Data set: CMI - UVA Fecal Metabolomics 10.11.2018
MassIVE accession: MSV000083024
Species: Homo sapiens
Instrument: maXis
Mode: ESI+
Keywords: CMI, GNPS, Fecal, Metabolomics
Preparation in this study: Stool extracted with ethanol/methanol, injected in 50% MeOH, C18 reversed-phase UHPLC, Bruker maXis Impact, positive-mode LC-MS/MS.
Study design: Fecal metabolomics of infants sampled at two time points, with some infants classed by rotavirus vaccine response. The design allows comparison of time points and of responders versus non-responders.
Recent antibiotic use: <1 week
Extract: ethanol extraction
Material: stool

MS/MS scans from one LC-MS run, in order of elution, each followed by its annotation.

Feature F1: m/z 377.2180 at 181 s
79.0546:3 81.0698:4[C6H9+] 83.0856:6[C6H11+] 97.1012:19[C7H13+] 107.0852:7[C8H11+] 111.0806:3 120.0798:4 123.0468:3 125.0978:24 135.0815:5[C9H11O+] 143.1057:3 149.0609:3 153.0903:5[C9H13O2+] 167.0668:3 171.1028:81 172.1068:5 173.1104:3 181.0524:3 185.0853:4 189.0468:3 189.1130:100[C9H17O4+ loss of C9H16O4] 190.1149:7 209.0480:4 227.0560:3 245.0650:4 248.1409:3 263.0817:5 375.2289:5
Call: Composition C18H33O8+; not identified further. Class: Fatty Acyls. This ion alone may not settle the call. Confidence 0.90.

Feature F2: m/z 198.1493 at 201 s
81.0746:3 85.0318:8 86.0603:39[C4H8NO+ loss of C7H12O] 91.0544:3[C7H7+ loss of C4H13NO2] 93.0698:3[C7H9+ loss of C4H11NO2] 94.0755:3 95.0500:5[C6H7O+ loss of C5H13NO] 95.0811:6 98.0590:7 100.0754:6[C5H10NO+ loss of C6H10O] 109.0999:4 111.0441:3[C6H7O2+ loss of C5H13N] 115.9557:3 119.0857:5[C9H11+ loss of C2H9NO2] 122.0652:4 123.0972:3 124.0750:3[C7H10NO+ loss of C4H10O] 134.9910:3 145.0512:4 153.1246:3 154.0595:4 163.1152:6 165.1080:3 175.0266:3 176.9775:5 179.1272:3 181.0897:3 198.1493:100[C11H20NO2+ precursor]
Call: Composition C11H20NO2+; not identified further. Confidence 0.99.

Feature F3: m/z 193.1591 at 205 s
77.0382:7[C6H5+ loss of C7H16O] 83.0606:8 93.0711:18 94.0740:4 95.0877:12 99.0816:5 105.0434:5 105.0698:22[C8H9+ loss of C5H12O] 107.0842:9 115.0448:4 119.0832:6 121.1020:8[C9H13+ loss of C4H8O] 123.1157:8 127.0244:5 133.1012:26[C10H13+ loss of C3H8O] 135.0456:12 135.1173:100[C10H15+ loss of C3H6O] 139.0561:6 142.0751:5 152.9893:5 153.0721:5 163.0408:6 166.1223:6 175.1093:7 175.1486:46[C13H19+ loss of H2O] 176.1528:12 190.0990:7 193.1595:41[C13H21O+ precursor]
Call: Composition C13H21O+; not identified further. Confidence 1.00.
Structure candidates for C13H20O [M+H]+, most likely first: Ionone, CC(=O)C=CC1C(C)=CCCC1(C)C: 25%; beta-ionone, CC(=O)C=CC1=C(C)CCCC1(C)C: 14%; pseudoionone, CC(=O)C=CC=C(C)CCC=C(C)C: 9%; not listed: 52%

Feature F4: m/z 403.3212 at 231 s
93.0716:10 105.0325:9 105.0698:14[C8H9+] 107.0842:18 109.1004:15[C8H13+] 119.0491:15[C8H7O+] 129.0897:10 135.1183:14 138.0646:9 143.0864:14[C11H11+] 145.1012:13[C11H13+] 147.1223:9 157.1038:10 159.1166:8[C12H15+] 161.1330:13[C12H17+] 187.1340:9[C10H19O3+] 199.1438:19 213.1639:14[C16H21+ loss of C10H22O3] 241.1932:9 253.1900:16 281.2299:10 349.2873:13 367.3062:20 385.3112:100[C26H41O2+ loss of H2O] 386.3191:12[C26H42O2+•] 401.2218:10 401.2738:12 403.3172:10[C26H43O3+ precursor]
Call: Composition C26H43O3+; not identified further. Class: Steroids and steroid derivatives. Confidence 1.00.

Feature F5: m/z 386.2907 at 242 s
81.0696:8[C6H9+] 83.0870:5 85.0279:3[C4H5O2+] 91.0553:4[C7H7+] 93.0711:2 95.0851:10[C7H11+] 97.0646:3[C6H9O+] 99.0462:2 103.0388:3[C4H7O3+] 105.0705:60[C8H9+] 106.0749:5 109.1012:6[C8H13+] 119.0499:4[C8H7O+] 121.0630:8 123.1212:3 129.0531:2 144.1031:6 159.0767:2 165.1643:4[C12H21+] 183.1750:15[C12H23O+] 206.1594:2 229.1377:3 294.2201:4 295.2355:3 309.1989:2 327.2177:4[C18H31O5+ loss of C3H9N] 384.2791:2 386.2909:100[C21H40NO5+ precursor]
Call: Composition C21H40NO5+; not identified further. Confidence 0.95.

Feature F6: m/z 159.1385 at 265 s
75.0453:11 81.0674:2 83.0866:3 87.0445:3[C4H7O2+ loss of C5H12] 89.0598:47 90.0640:3 97.0666:2 97.1014:3[C7H13+ loss of C2H6O2] 97.9592:3 97.9899:13 98.9741:4 101.0598:7[C5H9O2+ loss of C4H10] 103.0759:28[C5H11O2+ loss of C4H8] 107.0377:4 111.1155:4 113.9699:4 115.1111:4[C7H15O+ loss of C2H4O] 116.9729:4 121.1025:3 123.1187:2 125.0036:4 125.0930:4 139.1113:3 139.1408:3 141.1295:4 146.9609:4 147.0470:3 159.1392:100[C9H19O2+ precursor]
Call: Ion C9H19O2+, likely [M+H]+ of C9H18O2; structure open. Confidence 0.96.
Structure candidates for C9H18O2 [M+H]+, most likely first: Perlargonic acid, CCCCCCCCC(=O)O: 35%; Methyl n-octanoate, CCCCCCCC(=O)OC: 29%; 7-methyloctanoic acid, CC(C)CCCCCC(=O)O: 3%; not listed: 33%

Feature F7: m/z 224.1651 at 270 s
77.0368:2 81.0340:2[C5H5O+ loss of C8H17NO] 87.0429:6 91.0543:2[C7H7+ loss of C6H15NO2] 94.0650:2[C6H8N+ loss of C7H14O2] 98.9303:2 101.9388:2 101.9499:2 105.0675:2 118.0661:11[C8H8N+ loss of C5H14O2] 120.0749:2 122.0991:3 124.0768:3[C7H10NO+ loss of C6H12O] 136.0759:23[C8H10NO+ loss of C5H12O] 136.1123:2[C9H14N+ loss of C4H8O2] 137.0818:3 138.1281:14[C9H16N+ loss of C4H6O2] 141.9604:2 149.1306:2 154.0883:3 177.1091:2 178.1173:3 183.0099:3 204.1152:2 205.1272:2 206.1530:21 207.1467:4 224.1647:100[C13H22NO2+ precursor]
Call: Composition C13H22NO2+; not identified further. Confidence 0.99.

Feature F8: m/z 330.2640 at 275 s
79.0535:12[C6H7+] 83.0857:6[C6H11+] 91.0548:5[C7H7+] 95.0848:11[C7H11+] 105.0331:24[C7H5O+] 107.0857:7[C8H11+] 109.1016:6[C8H13+] 119.0842:6 123.1171:5[C9H15+] 133.1003:9 135.1146:10 137.0983:7 139.1122:18[C9H15O+ loss of C9H21NO3] 144.0878:6 149.0594:100[C9H9O2+ loss of C9H27NO2] 150.0662:10 151.0772:6 151.1091:6 151.1483:6[C11H19+ loss of C7H17NO4] 152.1129:6 180.1092:7 205.0726:6 241.1958:5[C18H25+ loss of H11NO4] 255.1028:6 261.2265:5 273.1021:7 277.2105:16 282.1408:5
Call: Composition C18H36NO4+; not identified further. Confidence 0.97.

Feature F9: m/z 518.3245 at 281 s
93.0695:60[C7H9+] 104.1066:69[C5H14NO+] 131.0762:26 139.0751:30[C8H11O2+] 153.0479:22 165.0975:32 178.9972:26 181.0862:21[C10H13O3+] 184.0749:100 215.0879:28 227.1396:22 261.1134:22[C15H17O4+] 264.2723:25 267.1585:22[C15H23O4+] 339.1218:23 346.2601:23 360.2398:30 389.3485:23 391.1443:23 397.1825:32 403.2387:56[C24H36O3P+ loss of C2H13NO4] 409.2187:26 497.2963:28 507.4944:41 515.3097:40 516.3005:24 516.3489:26 518.3188:74[C26H49NO7P+ precursor]
Call: LPC 18:3, C26H48NO7P, [M+H]+; lysophosphatidylcholine by its class-specific fragments.

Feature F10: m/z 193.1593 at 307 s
85.0685:7 93.0712:43 95.0847:10[C7H11+ loss of C6H10O] 99.0806:40[C6H11O+ loss of C7H10] 100.0848:5 105.0481:6 107.0863:29[C8H11+ loss of C5H10O] 108.0900:7 109.0650:28[C7H9O+ loss of C6H12] 109.1018:36[C8H13+ loss of C5H8O] 111.0272:6 111.0799:7[C7H11O+ loss of C6H10] 119.0851:20[C9H11+ loss of C4H10O] 123.0424:6 123.1172:21[C9H15+ loss of C4H6O] 125.0980:7 133.1000:28 135.0438:8 135.1165:73[C10H15+ loss of C3H6O] 136.1168:6 137.0967:16[C9H13O+ loss of C4H8] 138.1046:7 149.0623:5 149.1331:11[C11H17+ loss of C2H4O] 165.0243:5 175.1490:47[C13H19+ loss of H2O] 176.1533:10 193.1590:100[C13H21O+ precursor]
Call: Composition C13H21O+; not identified further. Confidence 0.99.
Structure candidates for C13H20O [M+H]+, most likely first: beta-ionone, CC(=O)C=CC1=C(C)CCCC1(C)C: 25%; Ionone, CC(=O)C=CC1C(C)=CCCC1(C)C: 12%; 1-(2,6,6-trimethylcyclohex-3-en-1-yl)but-2-en-1-one, CC=CC(=O)C1C(C)C=CCC1(C)C: 10%; gamma-ionone, C=C1CCCC(C)(C)C1C=CC(C)=O: 7%; CC(=O)CCC1=C(C)C=CCC1(C)C: 3%; not listed: 43%

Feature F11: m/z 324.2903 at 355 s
79.0539:18[C6H7+] 81.0693:43[C6H9+] 83.0876:12 85.1014:9[C6H13+] 91.0540:9[C7H7+] 93.0707:27[C7H9+] 95.0850:52[C7H11+] 97.0664:8 97.1016:14[C7H13+] 105.0697:7[C8H9+] 107.0851:15[C8H11+] 109.1019:30[C8H13+] 123.1197:13 133.1024:11 137.1323:7[C10H17+ loss of C10H21NO2] 139.1113:7[C9H15O+ loss of C11H23NO] 151.1506:11 157.1217:10[C9H17O2+ loss of C11H21N] 163.1490:12[C12H19+ loss of C8H19NO2] 177.1654:9 189.1680:7 195.1748:9[C13H23O+ loss of C7H15NO] 245.2232:8 263.2391:13 265.2545:9 306.2842:25 307.2646:31[C20H35O2+ loss of NH3] 324.2911:100[C20H38NO2+ precursor]
Call: Composition C20H38NO2+; not identified further. Class: Organonitrogen compounds. Confidence 1.00.

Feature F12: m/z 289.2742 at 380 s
79.0528:9 85.1013:38[C6H13+] 89.0596:100 91.0542:12 99.1156:31 106.9261:12 107.0731:64 113.1324:18[C8H17+ loss of C9H20O3] 134.8406:6 135.0814:6 137.0092:6 140.9597:6 145.1020:10 155.0028:8 172.9763:10 174.9462:12 196.1160:6 212.1382:7 218.9630:6 233.1909:7 249.0573:10 274.2187:9 287.1980:10
Call: Ion C17H37O3+, likely [M+H]+ of C17H36O3; structure open. Confidence 0.92.
Structure candidates for C17H36O3 [M+H]+, most likely first: 2-(2-tridecoxyethoxy)ethanol, CCCCCCCCCCCCCOCCOCCO: 44%; not listed: 56%

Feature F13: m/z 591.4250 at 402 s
81.0707:11[C6H9+] 93.0709:4 95.0860:2 119.0872:3 121.0995:2 131.0877:2 135.1137:2 142.0813:3 145.1028:3 147.1168:2 149.1329:2 157.1025:2 159.1201:2 160.0911:2 201.1229:2 337.1038:3 393.3511:6[C29H45+ loss of C6H14O7] 397.3521:5 411.3065:2 411.3629:100[C29H47O+ loss of C6H12O6] 412.3686:28 413.3739:4 414.3701:3 427.3781:2 429.3705:6 430.3823:4 589.3752:4 589.4340:21
Call: Ion C35H59O7+, likely [M+H]+ of C35H58O7; structure open. Confidence 0.91.
Structure candidates for C35H58O7 [M+H]+, most likely first: CCC(CCC(C)C1CCC2C3C(=O)C=C4CC(OC5OC(CO)C(O)C(O)C5O)CCC4(C)C3CCC12C)C(C)C: 47%; not listed: 53%

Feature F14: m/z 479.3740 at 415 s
81.0704:4 83.0848:4 85.1007:4 107.0854:5[C8H11+] 119.0846:5 121.1024:7 123.0846:4 133.0955:5 145.1033:4 149.1338:5 155.0874:4 159.1153:6 161.1345:6 207.1038:5 221.2243:4 301.2886:4[C22H37+ loss of C7H14O5] 343.2958:6 401.3435:15 407.3313:6[C29H43O+ loss of H8O4] 415.3517:5 425.3413:33[C29H45O2+ loss of 3 H2O] 426.3465:7 443.3529:100[C29H47O3+ loss of 2 H2O] 444.3546:22 445.3528:4 461.3639:31[C29H49O4+ loss of H2O] 462.3692:7 477.2823:4
Call: Ion C29H51O5+, likely [M+H]+ of C29H50O5; structure open. Class: Steroids and steroid derivatives. Confidence 0.92.

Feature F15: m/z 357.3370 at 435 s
81.0699:61[C6H9+] 83.0845:99 85.1015:55[C6H13+] 93.0694:39[C7H9+] 95.0854:86[C7H11+] 97.0639:66 97.1016:100[C7H13+] 99.1153:35 101.0605:27[C5H9O2+] 109.1004:35[C8H13+] 111.1170:31[C8H15+] 121.1011:56[C9H13+] 125.0959:82[C8H13O+] 129.0926:36 135.1177:59[C10H15+] 137.1359:33 139.1117:35[C9H15O+] 149.1336:31[C11H17+] 153.1276:54[C10H17O+] 163.0728:38 163.1483:34[C12H19+ loss of C10H26O3] 191.1815:37 193.0855:27 195.1772:29 205.1889:27 265.2574:37 303.3047:94[C22H39+ loss of 3 H2O] 321.3158:93[C22H41O+ loss of 2 H2O]
Call: Ion C22H45O3+, likely [M+H]+ of C22H44O3; structure open. Class: Fatty Acyls. Confidence 0.93.
Structure candidates for C22H44O3 [M+H]+, most likely first: 22-hydroxydocosanoate, O=C(O)CCCCCCCCCCCCCCCCCCCCCO: 31%; 9-hydroxydocosanoic acid, CCCCCCCCCCCCCC(O)CCCCCCCC(=O)O: 3%; not listed: 66%

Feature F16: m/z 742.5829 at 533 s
93.0695:5[C7H9+] 94.0650:6[C6H8N+] 101.0994:4 115.0763:4 117.0917:7[C6H13O2+] 135.1183:5 149.0442:7[C5H9O5+] 159.1370:4 167.0564:4 175.1323:4[C9H19O3+] 245.2349:4 250.2541:14[C17H32N+] 262.2533:100[C18H32N+] 263.2585:24 280.2637:18[C18H34NO+] 299.0637:7 300.0629:4 486.3398:4 532.5060:9 544.5114:38[C36H66NO2+ loss of C6H14O7] 545.5109:14 546.5129:11 562.5225:45 563.5259:19 564.5300:6 724.5773:28 725.5640:6 740.5617:31
Call: Ion C42H80NO9+, likely [M+H]+ of C42H79NO9; structure open. Class: Sphingolipids. Confidence 0.94.

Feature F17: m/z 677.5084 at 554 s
101.1018:2 128.0335:4[C5H6NO3+] 154.9763:2 155.0423:2[C4H8N2NaO3+] 161.0966:2[C11H13O+] 186.1289:2[C13H16N+] 189.0535:2 208.0466:2[C7H9N2NaO4+•] 210.0084:2 235.1320:2 337.1045:8 338.1126:2 348.2513:7[C19H35NNaO3+] 349.2567:2 365.1369:12 366.1459:2 373.2841:2[C21H38N2NaO2+] 417.2605:2 418.2773:2[C19H41NNaO7+] 435.2845:10[C22H40N2NaO5+] 436.2784:2 454.3011:3 483.3051:2[C23H44N2NaO7+ loss of C14H26] 590.4799:14[C36H64NO5+ loss of CH6NNaO2] 591.4817:2 664.4229:2 675.4819:6 677.5089:100[C37H70N2NaO7+ precursor]
Call: Ion C37H70N2NaO7+, likely [M+Na]+ of C37H70N2O7; structure open. Class: Carboxylic acids and derivatives. This ion alone may not settle the call. Confidence 0.93.

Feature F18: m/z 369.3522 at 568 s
81.0700:17[C6H9+] 83.0858:12[C6H11+] 93.0706:6[C7H9+] 95.0857:25[C7H11+] 97.1014:7[C7H13+] 105.0699:11[C8H9+] 107.0855:8[C8H11+] 109.1012:27[C8H13+] 111.1166:7[C8H15+] 119.0852:12[C9H11+] 121.1005:10[C9H13+] 123.1164:12[C9H15+] 133.1011:13[C10H13+] 135.1170:24[C10H15+] 147.1171:43[C11H15+] 149.1327:14[C11H17+] 161.1324:31[C12H17+] 175.1489:16[C13H19+ loss of C14H26] 179.1795:5[C13H23+ loss of C14H22] 189.1631:8[C14H21+ loss of C13H24] 203.1798:6[C15H23+ loss of C12H22] 215.1806:8[C16H23+ loss of C11H22] 233.2270:6[C17H29+ loss of C10H16] 243.2115:13[C18H27+ loss of C9H18] 257.2270:7[C19H29+ loss of C8H16] 259.2444:7 287.2749:6 369.3527:100[C27H45+ precursor]
Call: Composition C27H45+; not identified further. Class: Steroids and steroid derivatives. May be an in-source fragment. Confidence 1.00.

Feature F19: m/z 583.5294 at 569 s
81.0707:25[C6H9+] 83.0853:25[C6H11+] 85.1002:15 93.0714:13 95.0875:20 97.1011:26[C7H13+] 109.1016:10[C8H13+] 121.1000:13 123.1169:9[C9H15+] 135.1167:25[C10H15+] 139.1117:13[C9H15O+] 143.1074:9[C8H15O2+] 149.1329:15[C11H17+] 157.1237:12 167.1439:9[C11H19O+] 171.1361:13 185.1557:13 195.1744:10[C13H23O+] 199.1739:9 213.1868:11 247.2434:34 248.2457:13 265.2538:100[C18H33O+] 266.2580:32 283.2641:75[C18H35O2+] 284.2649:21 299.2636:10 581.3719:10
Call: Ion C36H71O5+, likely [M+H]+ of C36H70O5; structure open. Class: Fatty Acyls. Confidence 0.93.
Structure candidates for C36H70O5 [M+H]+, most likely first: 12-(12-hydroxyoctadecanoyloxy)octadecanoic acid, CCCCCCC(O)CCCCCCCCCCC(=O)OC(CCCCCC)CCCCCCCCCCC(=O)O: 13%; 12-(7-hydroxyoctadecanoyloxy)octadecanoic acid, CCCCCCCCCCCC(O)CCCCCC(=O)OC(CCCCCC)CCCCCCCCCCC(=O)O: 6%; not listed: 81%
